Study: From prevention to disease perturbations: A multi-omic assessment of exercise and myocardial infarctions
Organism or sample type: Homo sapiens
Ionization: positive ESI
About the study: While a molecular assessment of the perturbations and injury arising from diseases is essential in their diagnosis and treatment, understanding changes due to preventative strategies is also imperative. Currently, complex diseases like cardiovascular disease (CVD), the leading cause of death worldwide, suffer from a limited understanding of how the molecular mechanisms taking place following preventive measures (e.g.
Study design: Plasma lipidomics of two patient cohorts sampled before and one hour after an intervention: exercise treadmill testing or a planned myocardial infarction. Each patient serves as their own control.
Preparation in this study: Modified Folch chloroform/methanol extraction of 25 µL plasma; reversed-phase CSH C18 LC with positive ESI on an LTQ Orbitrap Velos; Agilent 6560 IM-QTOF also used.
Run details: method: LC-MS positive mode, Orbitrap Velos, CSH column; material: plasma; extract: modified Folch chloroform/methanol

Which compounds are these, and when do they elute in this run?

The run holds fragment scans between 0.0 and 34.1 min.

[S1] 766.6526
major (> 50 %): 264.2685 [C18H34N+] | moderate (10–50 %): 184.0735, 236.2375 [C16H30N+], 252.2689 [C17H34N+], 265.2719, 282.2794 [C18H36NO+] | minor (≤ 10 %): 124.9999, 224.2374 [C15H30N+], 237.2406, 250.2533 [C17H32N+], 253.2724, 254.2481 [C16H32NO+], 262.2533, 266.2846 [C18H36N+], 283.2824, 340.3576 [C22H46NO+], 574.5920 [C39H76NO+ loss of C7H12O6], 584.5774, 586.5930 [C40H76NO+ loss of C6H12O6], 588.6083 [C40H78NO+ loss of C6H10O6], 589.6116, 604.6034 [C40H78NO2+ loss of C6H10O5], 766.6600 [C46H88NO7+ precursor]
Call: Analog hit: HexCer 40:2;O2 | [M+H]+ | delta -15.9949 | -O. 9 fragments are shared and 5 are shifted. So [M+H]+ of C46H87NO7. The formula is firmer than the structure. RT 1403 s.

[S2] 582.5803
major (> 50 %): 582.5819 [C37H76NO3+ precursor] | moderate (10–50 %): 298.3107 [C19H40NO+], 311.2946 [C20H39O2+] | minor (≤ 10 %): 270.2794, 299.3140, 312.2981, 316.3211 [C19H42NO2+], 339.3261
Call: The ion is C37H76NO3+. RT 1488 s.

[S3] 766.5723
major (> 50 %): 361.2735 [C23H37O3+] | moderate (10–50 %): 91.0539 [C7H7+], 93.0696 [C7H9+], 95.0852 [C7H11+], 105.0696 [C8H9+], 107.0854 [C8H11+], 119.0854 [C9H11+], 121.1010 [C9H13+], 129.0546 [C6H9O3+], 133.1011 [C10H13+], 203.1794 [C15H23+], 294.3153 [C20H40N+], 307.2992 [C21H39O+], 406.3080 [C21H45NO4P+] | minor (≤ 10 %): 97.0645 [C6H9O+], 109.1010 [C8H13+], 117.0698 [C9H9+], 123.1168, 129.0697, 131.0855 [C10H11+], 135.1169 [C10H15+], 143.0856, 145.1010 [C11H13+], 147.1168 [C11H15+], 149.1321, 157.1011 [C12H13+], 159.1167, 161.1324 [C12H17+], 169.0260 [C4H10O5P+], 171.1168 [C13H15+], 175.1480 [C13H19+], 184.0733 [C5H15NO4P+], 185.1325 [C14H17+], 187.1479, 189.1634, 269.2263 [C20H29+]
Call: The ion is C44H81NO7P+. RT 1368 s.

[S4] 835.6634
major (> 50 %): 652.6006 | moderate (10–50 %): 146.9818 [C2H5NaO4P+], 653.6039, 776.5934 [C44H84NNaO6P+ loss of C3H9N], 777.5961 | minor (≤ 10 %): 612.6086, 613.6116, 630.6193, 654.6164, 835.6674 [C47H93N2NaO6P+ precursor]
Call: [M+Na]+ of SM 42:2;O2, C47H93N2O6P. RT 1376 s.

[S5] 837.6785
major (> 50 %): 654.6161 | moderate (10–50 %): 146.9819 [C2H5NaO4P+], 655.6194, 778.6082 [C44H86NNaO6P+ loss of C3H9N], 779.6128 | minor (≤ 10 %): 614.6234, 615.6280, 632.6351, 633.6381, 656.6257, 780.6171, 837.6823 [C47H95N2NaO6P+ precursor]
Call: Likely formula C47H95N2O6P ([M+Na]+, ion C47H95N2NaO6P+). RT 1440 s.

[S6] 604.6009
major (> 50 %): 264.2684 [C18H34N+] | moderate (10–50 %): 252.2690 [C17H34N+], 265.2718, 282.2792 [C18H36NO+] | minor (≤ 10 %): 236.2375 [C16H30N+], 250.2534 [C17H32N+], 253.2724, 254.2482, 283.2823, 340.3576, 586.5925, 604.6033 [C40H78NO2+ precursor]
Call: Cer 18:1;O2/22:0, C40H79NO3, [M+H-H2O]+; ceramide by its class-specific fragments. Double-bond positions are not determined. RT 1457 s.

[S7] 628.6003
major (> 50 %): 262.2529 [C18H32N+] | moderate (10–50 %): 250.2531 [C17H32N+], 264.2682 [C18H34N+], 280.2634 [C18H34NO+] | minor (≤ 10 %): 95.0852, 109.1011, 121.1010, 252.2687 [C17H34N+], 263.2565, 265.2718, 282.2791 [C18H36NO+], 610.5920, 628.6015 [C42H78NO2+ precursor]
Call: ceramide; Cer 42:3;O2; C42H79NO3; [M+H-H2O]+. Only the total of carbons and double bonds is known. RT 1409 s.

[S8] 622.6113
major (> 50 %): 264.2681 [C18H34N+], 282.2784 [C18H36NO+], 300.2892 [C18H38NO2+] | moderate (10–50 %): 252.2689 [C17H34N+], 367.3547 | minor (≤ 10 %): 142.9041, 146.8712, 147.9497, 157.0116, 236.2369 [C16H30N+], 254.2515, 329.6956, 384.8670, 405.6761, 509.9524, 541.5425, 604.6085
Call: Level 3: Cer 18:1;O2/22:0 | C40H79NO3 | [M+H]+. Double-bond positions are not determined. RT 1459 s.

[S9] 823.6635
major (> 50 %): 640.6008 | moderate (10–50 %): 146.9818 [C2H5NaO4P+], 641.6039, 764.5934 [C43H84NNaO6P+ loss of C3H9N], 765.5963 | minor (≤ 10 %): 600.6083, 601.6118, 618.6190, 619.6224, 642.6105, 766.5988, 823.6676 [C46H93N2NaO6P+ precursor]
Call: Likely formula C46H93N2O6P ([M+Na]+, ion C46H93N2NaO6P+). RT 1412 s.

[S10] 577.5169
major (> 50 %): 95.0852 [C7H11+], 577.5187 [C37H69O4+ precursor] | moderate (10–50 %): 97.1009 [C7H13+], 109.1011 [C8H13+], 111.1167 [C8H15+], 121.1011 [C9H13+], 123.1168 [C9H15+], 135.1169 [C10H15+], 137.1326 [C10H17+], 149.1325 [C11H17+], 239.2370 [C16H31O+], 247.2421 [C18H31+], 265.2525 [C18H33O+] | minor (≤ 10 %): 93.0696 [C7H9+], 96.0885, 99.0802, 107.0854 [C8H11+], 110.1043, 111.0804 [C7H11O+], 122.1046, 125.0961, 125.1325 [C9H17+], 136.1203, 139.1117 [C9H15O+], 151.1481 [C11H19+], 153.1273 [C10H17O+], 163.1481 [C12H19+], 165.1637 [C12H21+], 177.1638, 179.1794, 191.1793, 221.2264 [C16H29+], 240.2404, 248.2453, 266.2560, 313.2740 [C19H37O3+]
Call: The ion is C37H69O4+. Class: Glycerolipids. RT 1386 s.

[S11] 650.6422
major (> 50 %): 264.2682 [C18H34N+] | moderate (10–50 %): 282.2789 [C18H36NO+], 300.2898 [C18H38NO2+] | minor (≤ 10 %): 94.0824, 116.0954, 117.0640, 121.9934, 144.0883, 209.0187, 224.8404, 252.2677 [C17H34N+], 279.1024, 282.8916, 286.9763, 310.3058, 328.3203 [C20H42NO2+], 353.3177, 357.8729, 376.9890, 555.4129, 561.2728, 577.8232, 601.2988, 632.6346 [C42H82NO2+ loss of H2O], 650.6494 [C42H84NO3+ precursor]
Call: Lipid: Cer 18:1;O2/24:0 (C42H83NO3, [M+H]+). Double-bond positions are not determined. RT 1506 s.
